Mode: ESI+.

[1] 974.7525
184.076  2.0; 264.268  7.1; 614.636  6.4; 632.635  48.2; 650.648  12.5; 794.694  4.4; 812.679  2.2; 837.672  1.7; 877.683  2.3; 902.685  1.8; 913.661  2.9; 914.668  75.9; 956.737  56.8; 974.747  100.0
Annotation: Likely formula C54H103NO13 ([M+H]+, ion C54H104NO13+). Likely class: Sphingolipids. Retention 488 s.
Annotated peaks: 974.747 precursor | 956.737 C54H102NO12+ (H2O lost) | 914.668 C51H94O13+• | 650.648 C42H84NO3+ | 632.635 C42H82NO2+ | 264.268 C18H34N+

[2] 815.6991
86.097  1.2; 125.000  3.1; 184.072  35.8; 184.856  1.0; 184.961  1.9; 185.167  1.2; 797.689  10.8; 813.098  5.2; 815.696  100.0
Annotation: Fragments are those of a sphingomyelin. Mass fits SM 42:1;O2, C47H95N2O6P, as [M+H]+. Retention 489 s.
Annotated peaks: 815.696 precursor | 797.689 C47H94N2O5P+ (H2O lost) | 125.000 C2H6O4P+

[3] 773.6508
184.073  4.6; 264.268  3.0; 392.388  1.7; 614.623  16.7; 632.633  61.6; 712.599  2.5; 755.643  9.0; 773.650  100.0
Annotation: Ion formula C44H90N2O6P+; adduct and structure open. Likely class: Organic phosphoric acids and derivatives. Retention 496 s.
Annotated peaks: 773.650 precursor | 755.643 C44H88N2O5P+ (H2O lost) | 712.599 C42H83NO5P+ (C2H7NO lost) | 632.633 C42H82NO2+ | 614.623 C42H80NO+ | 264.268 C18H34N+ | 184.073 C5H15NO4P+

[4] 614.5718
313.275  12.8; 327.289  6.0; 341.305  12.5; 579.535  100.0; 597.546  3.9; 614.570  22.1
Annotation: Ion formula probably C37H76NO5+. Retention 502 s.
Annotated peaks: 614.570 precursor | 579.535 C37H71O4+ (H2O + NH3 lost) | 341.305 C21H41O3+ | 327.289 C20H39O3+ | 313.275 C19H37O3+

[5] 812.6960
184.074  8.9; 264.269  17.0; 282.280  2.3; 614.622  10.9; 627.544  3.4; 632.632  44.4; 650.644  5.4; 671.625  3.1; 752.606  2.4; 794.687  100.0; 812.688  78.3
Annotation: Level 3: C48H93NO8 | [M+H]+ | HexCer 18:1;O2/24:0 or isomer. Compound class: hexosylceramide. Retention 503 s.
Annotated peaks: 794.687 C48H92NO7+ (H2O lost) | 632.632 C42H82NO2+ | 282.280 C18H36NO+ | 264.269 C18H34N+

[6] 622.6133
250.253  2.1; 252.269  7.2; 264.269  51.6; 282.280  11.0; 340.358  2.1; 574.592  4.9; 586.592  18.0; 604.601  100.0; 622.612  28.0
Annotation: ceramide; Cer 18:1;O2/22:0; C40H79NO3; [M+H]+. Double-bond positions are not determined. Retention 504 s.
Annotated peaks: 622.612 precursor | 604.601 C40H78NO2+ (H2O lost) | 586.592 C40H76NO+ (2 H2O lost) | 574.592 C39H76NO+ (CH4O2 lost) | 282.280 C18H36NO+ | 264.269 C18H34N+ | 252.269 C17H34N+

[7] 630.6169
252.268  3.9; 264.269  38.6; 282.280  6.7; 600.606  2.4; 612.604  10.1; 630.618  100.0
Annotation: Ion formula C42H80NO2+; adduct and structure open. Likely class: Sphingolipids. Retention 505 s.
Annotated peaks: 630.618 precursor | 600.606 C41H78NO+ (CH2O lost) | 282.280 C18H36NO+ | 264.269 C18H34N+ | 252.268 C17H34N+

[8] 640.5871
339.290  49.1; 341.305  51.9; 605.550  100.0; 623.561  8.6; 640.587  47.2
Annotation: Level 3: DG 18:0_18:1 | C39H74O5 | [M+NH4]+. Double-bond positions are not determined. Retention 505 s.
Annotated peaks: 640.587 precursor | 623.561 C39H75O5+ (NH3 lost) | 605.550 C39H73O4+ (H2O + NH3 lost) | 341.305 C21H41O3+ | 339.290 C21H39O3+

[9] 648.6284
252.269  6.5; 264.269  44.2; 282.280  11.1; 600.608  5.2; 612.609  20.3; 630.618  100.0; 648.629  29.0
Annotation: Head-group and chain ions give ceramide: Cer 18:1;O2/24:1, C42H81NO3, [M+H]+. Retention 505 s.
Annotated peaks: 648.629 precursor | 630.618 C42H80NO2+ (H2O lost) | 612.609 C42H78NO+ (2 H2O lost) | 600.608 C41H78NO+ (CH4O2 lost) | 282.280 C18H36NO+ | 264.269 C18H34N+ | 252.269 C17H34N+

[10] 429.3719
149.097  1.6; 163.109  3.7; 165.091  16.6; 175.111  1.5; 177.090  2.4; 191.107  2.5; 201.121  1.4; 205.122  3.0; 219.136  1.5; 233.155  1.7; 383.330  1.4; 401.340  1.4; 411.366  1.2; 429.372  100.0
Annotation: Ion formula C29H49O2+; adduct and structure open. Likely class: Prenol lipids. Retention 507 s.
Annotated peaks: 429.372 precursor | 401.340 C27H45O2+ (C2H4 lost) | 383.330 C27H43O+ (C2H6O lost) | 233.155 C15H21O2+ | 205.122 C13H17O2+ | 191.107 C12H15O2+ | 177.090 C11H13O2+ | 165.091 C10H13O2+ | 149.097 C10H13O+
Structure candidates, most likely first: Cc1c(C)c2c(c(C)c1O)C=CC(C)(CCCC(C)CCCC(C)CCCC(C)C)O2 as [M+H]+: 0.12 | Tocopherylquinone, CC1=C(C)C(=O)C(CCC(C)(O)CCCC(C)CCCC(C)CCCC(C)C)=C(C)C1=O as [M+H-H2O]+: 0.09 | Cc1c(C)c2c(c(C)c1O)CCC(C)(CCCC(C)CCCC(C)CCCC(C)(C)O)O2 as [M+H-H2O]+: 0.04 | 13-hydroxy-alpha-tocopherol, Cc1c(C)c2c(c(C)c1O)CCC(C)(CCCC(C)CCCC(C)CCCC(C)CO)O2 as [M+H-H2O]+: 0.03 | something else: 0.72

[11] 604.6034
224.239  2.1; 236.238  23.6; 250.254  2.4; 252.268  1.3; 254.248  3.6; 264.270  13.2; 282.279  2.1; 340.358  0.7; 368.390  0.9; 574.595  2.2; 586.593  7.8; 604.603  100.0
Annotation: Ion formula C40H78NO2+; adduct and structure open. Likely class: Sphingolipids. Retention 507 s.
Annotated peaks: 604.603 precursor | 586.593 C40H76NO+ (H2O lost) | 574.595 C39H76NO+ (CH2O lost) | 282.279 C18H36NO+ | 264.270 C18H34N+ | 254.248 C16H32NO+ | 252.268 C17H34N+ | 250.254 C17H32N+ | 236.238 C16H30N+

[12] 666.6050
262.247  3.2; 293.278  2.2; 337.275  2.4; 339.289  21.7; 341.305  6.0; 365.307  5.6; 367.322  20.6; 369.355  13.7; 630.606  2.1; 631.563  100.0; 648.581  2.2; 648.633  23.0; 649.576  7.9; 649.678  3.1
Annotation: Fragments are those of a diacylglycerol. Mass fits DG 18:1_20:1, C41H76O5, as [M+NH4]+. Retention 510 s.
Annotated peaks: 649.576 C41H77O5+ (NH3 lost) | 367.322 C23H43O3+ | 365.307 C23H41O3+ | 341.305 C21H41O3+ | 339.289 C21H39O3+

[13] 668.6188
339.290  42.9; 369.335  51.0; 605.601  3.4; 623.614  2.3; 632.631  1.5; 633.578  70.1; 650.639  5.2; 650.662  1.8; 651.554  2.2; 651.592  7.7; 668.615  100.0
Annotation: diacylglycerol; DG 18:1_20:0; C41H78O5; [M+NH4]+. Retention 510 s.
Annotated peaks: 668.615 precursor | 651.592 C41H79O5+ (NH3 lost) | 339.290 C21H39O3+

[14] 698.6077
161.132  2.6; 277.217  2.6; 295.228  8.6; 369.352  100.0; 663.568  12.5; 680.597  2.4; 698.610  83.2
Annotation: Likely formula C45H76O4 ([M+NH4]+, ion C45H80NO4+). Likely class: Steroids and steroid derivatives. Retention 510 s.
Annotated peaks: 698.610 precursor | 369.352 C27H45+ | 295.228 C18H31O3+

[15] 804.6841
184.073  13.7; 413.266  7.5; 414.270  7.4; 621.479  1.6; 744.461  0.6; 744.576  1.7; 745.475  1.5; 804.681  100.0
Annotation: ether phosphatidylcholine; PC O-38:0; C46H94NO7P; [M+H]+. Retention 514 s.
Annotated peaks: 804.681 precursor | 413.266 C19H42O7P+ | 184.073 C5H15NO4P+

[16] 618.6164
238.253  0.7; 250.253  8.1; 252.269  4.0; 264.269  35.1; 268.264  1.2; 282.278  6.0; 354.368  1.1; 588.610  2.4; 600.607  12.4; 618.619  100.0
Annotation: Ion formula C41H80NO2+; adduct and structure open. Likely class: Sphingolipids. Retention 519 s.
Annotated peaks: 618.619 precursor | 600.607 C41H78NO+ (H2O lost) | 588.610 C40H78NO+ (CH2O lost) | 282.278 C18H36NO+ | 264.269 C18H34N+ | 252.269 C17H34N+ | 250.253 C17H32N+

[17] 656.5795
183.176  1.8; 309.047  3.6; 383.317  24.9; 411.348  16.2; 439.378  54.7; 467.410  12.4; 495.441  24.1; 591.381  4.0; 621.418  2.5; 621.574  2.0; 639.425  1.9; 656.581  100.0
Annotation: Level 3: TG 36:0 | C39H74O6 | [M+NH4]+. Retention 520 s.
Annotated peaks: 656.581 precursor | 495.441 C31H59O4+ | 467.410 C29H55O4+ | 439.378 C27H51O4+ | 411.348 C25H47O4+ | 383.317 C23H43O4+

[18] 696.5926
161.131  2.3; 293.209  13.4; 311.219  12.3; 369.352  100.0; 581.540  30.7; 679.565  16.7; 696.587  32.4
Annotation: Ion formula C45H78NO4+; adduct and structure open. Likely class: Steroids and steroid derivatives. Retention 525 s.
Annotated peaks: 696.587 precursor | 679.565 C45H75O4+ (NH3 lost) | 369.352 C27H45+

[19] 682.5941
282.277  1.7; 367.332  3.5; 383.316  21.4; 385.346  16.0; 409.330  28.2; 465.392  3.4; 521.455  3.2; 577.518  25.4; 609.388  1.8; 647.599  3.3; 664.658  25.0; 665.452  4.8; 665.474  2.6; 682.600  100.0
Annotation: triacylglycerol; TG 38:1; C41H76O6; [M+NH4]+. Retention 529 s.
Annotated peaks: 682.600 precursor | 577.518 C37H69O4+ | 521.455 C33H61O4+ | 409.330 C25H45O4+ | 383.316 C23H43O4+

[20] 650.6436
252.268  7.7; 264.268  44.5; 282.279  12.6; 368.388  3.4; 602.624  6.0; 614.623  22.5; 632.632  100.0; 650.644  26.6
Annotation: Lipid: Cer 18:1;O2/24:0 (C42H83NO3, [M+H]+). Retention 530 s.
Annotated peaks: 650.644 precursor | 632.632 C42H82NO2+ (H2O lost) | 614.623 C42H80NO+ (2 H2O lost) | 602.624 C41H80NO+ (CH4O2 lost) | 282.279 C18H36NO+ | 264.268 C18H34N+ | 252.268 C17H34N+

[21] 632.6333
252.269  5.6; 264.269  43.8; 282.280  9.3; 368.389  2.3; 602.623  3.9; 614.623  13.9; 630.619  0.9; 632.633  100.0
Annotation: Ion formula C42H82NO2+; adduct and structure open. Likely class: Sphingolipids. Retention 533 s.
Annotated peaks: 632.633 precursor | 614.623 C42H80NO+ (H2O lost) | 602.623 C41H80NO+ (CH2O lost) | 368.389 C24H50NO+ | 282.280 C18H36NO+ | 264.269 C18H34N+ | 252.269 C17H34N+

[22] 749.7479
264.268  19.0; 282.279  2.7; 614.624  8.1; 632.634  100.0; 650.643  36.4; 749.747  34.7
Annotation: Lipid Cer 48:2;O2 (C48H93NO3, [M+NH4]+); chains and positions are not fixed. Retention 534 s.
Annotated peaks: 749.747 precursor | 650.643 C42H84NO3+ (C6H13N lost) | 632.634 C42H82NO2+ | 264.268 C18H34N+

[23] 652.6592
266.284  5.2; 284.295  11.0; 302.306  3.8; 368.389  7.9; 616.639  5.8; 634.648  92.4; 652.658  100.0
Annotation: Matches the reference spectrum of Cer 42:0;O2: C42H85NO3, ion [M+H]+. Belongs to ceramide. Retention 541 s.
Annotated peaks: 652.658 precursor | 634.648 C42H84NO2+ (H2O lost) | 616.639 C42H82NO+ (2 H2O lost) | 368.389 C24H50NO+ | 302.306 C18H40NO2+ | 284.295 C18H38NO+ | 266.284 C18H36N+

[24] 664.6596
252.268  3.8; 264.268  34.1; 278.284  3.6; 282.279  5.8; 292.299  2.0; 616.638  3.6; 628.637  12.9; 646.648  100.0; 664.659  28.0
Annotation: ceramide; Cer 18:1;O2/25:0; C43H85NO3; [M+H]+. Retention 543 s.
Annotated peaks: 664.659 precursor | 646.648 C43H84NO2+ (H2O lost) | 282.279 C18H36NO+ | 264.268 C18H34N+

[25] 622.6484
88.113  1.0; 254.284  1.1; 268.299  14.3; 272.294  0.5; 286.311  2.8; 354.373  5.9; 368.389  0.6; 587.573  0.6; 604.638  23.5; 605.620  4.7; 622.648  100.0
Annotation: Likely formula C41H83NO2 ([M+H]+, ion C41H84NO2+). Likely class: Fatty Acyls. Retention 546 s.
Annotated peaks: 622.648 precursor | 604.638 C41H82NO+ (H2O lost) | 354.373 C23H48NO+ | 286.311 C18H40NO+ | 268.299 C18H38N+ | 254.284 C17H36N+ | 88.113 C5H14N+
Structure candidates for C41H83NO2 [M+H]+, most likely first: CCCCCCCCCCCCCCCCCCCCCCC(=O)NC(C)C(O)CCCCCCCCCCCCCCC (in silico): 0.19 | something else: 0.81

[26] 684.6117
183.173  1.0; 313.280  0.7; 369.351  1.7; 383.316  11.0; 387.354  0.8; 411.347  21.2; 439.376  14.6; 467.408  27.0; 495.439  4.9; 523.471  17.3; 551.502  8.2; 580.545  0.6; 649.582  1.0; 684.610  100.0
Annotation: Lipid: TG 38:0 (C41H78O6, [M+NH4]+). Retention 546 s.
Annotated peaks: 684.610 precursor | 551.502 C35H67O4+ | 523.471 C33H63O4+ | 495.439 C31H59O4+ | 411.347 C25H47O4+ | 383.316 C23H43O4+ | 369.351 C27H45+

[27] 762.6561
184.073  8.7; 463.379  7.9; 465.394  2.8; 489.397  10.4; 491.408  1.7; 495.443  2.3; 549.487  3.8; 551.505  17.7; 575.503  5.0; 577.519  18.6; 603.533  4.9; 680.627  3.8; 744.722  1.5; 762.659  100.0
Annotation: [M+NH4]+ of TG 44:3, C47H84O6 (rule-based lipid annotation). Only the total of carbons and double bonds is known. Retention 566 s.
Annotated peaks: 762.659 precursor | 603.533 C39H71O4+ | 577.519 C37H69O4+ | 575.503 C37H67O4+ | 551.505 C35H67O4+ | 549.487 C35H65O4+ | 495.443 C31H59O4+ | 491.408 C31H55O4+ | 489.397 C31H53O4+ | 465.394 C29H53O4+ | 463.379 C29H51O4+

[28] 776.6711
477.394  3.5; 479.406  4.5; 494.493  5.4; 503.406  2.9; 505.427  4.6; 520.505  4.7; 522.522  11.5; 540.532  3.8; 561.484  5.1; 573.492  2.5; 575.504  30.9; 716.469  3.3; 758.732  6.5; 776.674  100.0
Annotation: Lipid: TG 45:3 (C48H86O6, [M+NH4]+). Sum composition; the individual chains are not resolved. Retention 567 s.
Annotated peaks: 776.674 precursor | 575.504 C37H67O4+ | 505.427 C32H57O4+ | 494.493 C32H64NO2+ | 477.394 C30H53O4+

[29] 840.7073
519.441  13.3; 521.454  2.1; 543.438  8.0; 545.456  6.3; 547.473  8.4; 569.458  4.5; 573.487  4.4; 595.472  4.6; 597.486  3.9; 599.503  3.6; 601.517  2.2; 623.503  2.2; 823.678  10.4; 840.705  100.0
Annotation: Level 3: TG 50:6 | C53H90O6 | [M+NH4]+. Retention 574 s.
Annotated peaks: 840.705 precursor | 823.678 C53H91O6+ (NH3 lost) | 623.503 C41H67O4+ | 601.517 C39H69O4+ | 599.503 C39H67O4+ | 597.486 C39H65O4+ | 595.472 C39H63O4+ | 573.487 C37H65O4+ | 569.458 C37H61O4+ | 547.473 C35H63O4+ | 545.456 C35H61O4+ | 519.441 C33H59O4+

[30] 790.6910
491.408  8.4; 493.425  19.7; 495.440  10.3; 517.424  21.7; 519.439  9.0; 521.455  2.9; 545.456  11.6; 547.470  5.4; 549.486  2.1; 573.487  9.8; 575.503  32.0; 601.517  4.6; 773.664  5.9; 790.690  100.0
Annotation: triacylglycerol; TG 46:3; C49H88O6; [M+NH4]+. Retention 576 s.
Annotated peaks: 790.690 precursor | 773.664 C49H89O6+ (NH3 lost) | 601.517 C39H69O4+ | 575.503 C37H67O4+ | 573.487 C37H65O4+ | 549.486 C35H65O4+ | 547.470 C35H63O4+ | 545.456 C35H61O4+ | 521.455 C33H61O4+ | 519.439 C33H59O4+ | 517.424 C33H57O4+ | 495.440 C31H59O4+ | 493.425 C31H57O4+ | 491.408 C31H55O4+

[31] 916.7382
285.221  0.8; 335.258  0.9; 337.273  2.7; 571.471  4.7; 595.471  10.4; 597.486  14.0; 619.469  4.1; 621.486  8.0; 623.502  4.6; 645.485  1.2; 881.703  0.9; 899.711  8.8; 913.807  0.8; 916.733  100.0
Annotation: Level 3: TG 56:10 | C59H94O6 | [M+NH4]+. Retention 577 s.
Annotated peaks: 916.733 precursor | 899.711 C59H95O6+ (NH3 lost) | 881.703 C59H93O5+ (H2O + NH3 lost) | 623.502 C41H67O4+ | 621.486 C41H65O4+ | 595.471 C39H63O4+ | 571.471 C37H63O4+ | 337.273 C21H37O3+ | 335.258 C21H35O3+ | 285.221 C20H29O+

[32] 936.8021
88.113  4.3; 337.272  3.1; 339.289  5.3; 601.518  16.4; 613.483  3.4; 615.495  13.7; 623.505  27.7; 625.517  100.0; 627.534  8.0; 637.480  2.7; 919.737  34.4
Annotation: [M+NH4]+ of TG 57:7, C60H102O6 (rule-based lipid annotation). Retention 579 s.
Annotated peaks: 627.534 C41H71O4+ | 625.517 C41H69O4+ | 623.505 C41H67O4+ | 601.518 C39H69O4+ | 339.289 C21H39O3+ | 88.113 C5H14N+

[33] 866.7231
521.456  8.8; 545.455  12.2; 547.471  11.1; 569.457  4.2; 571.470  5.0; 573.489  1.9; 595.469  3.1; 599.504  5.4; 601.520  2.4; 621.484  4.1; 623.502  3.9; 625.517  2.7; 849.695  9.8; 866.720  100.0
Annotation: [M+NH4]+ of TG 52:7, C55H92O6 (rule-based lipid annotation). Retention 582 s.
Annotated peaks: 866.720 precursor | 849.695 C55H93O6+ (NH3 lost) | 623.502 C41H67O4+ | 601.520 C39H69O4+ | 599.504 C39H67O4+ | 573.489 C37H65O4+ | 571.470 C37H63O4+ | 569.457 C37H61O4+ | 547.471 C35H63O4+ | 545.455 C35H61O4+ | 521.456 C33H61O4+

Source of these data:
Organism: Homo sapiens
Run details: treatment: rest; material: plasma; clinical group: scleroderma, low risk of PAH; method: reversed-phase LC-MS, positive mode, QTOF
Title: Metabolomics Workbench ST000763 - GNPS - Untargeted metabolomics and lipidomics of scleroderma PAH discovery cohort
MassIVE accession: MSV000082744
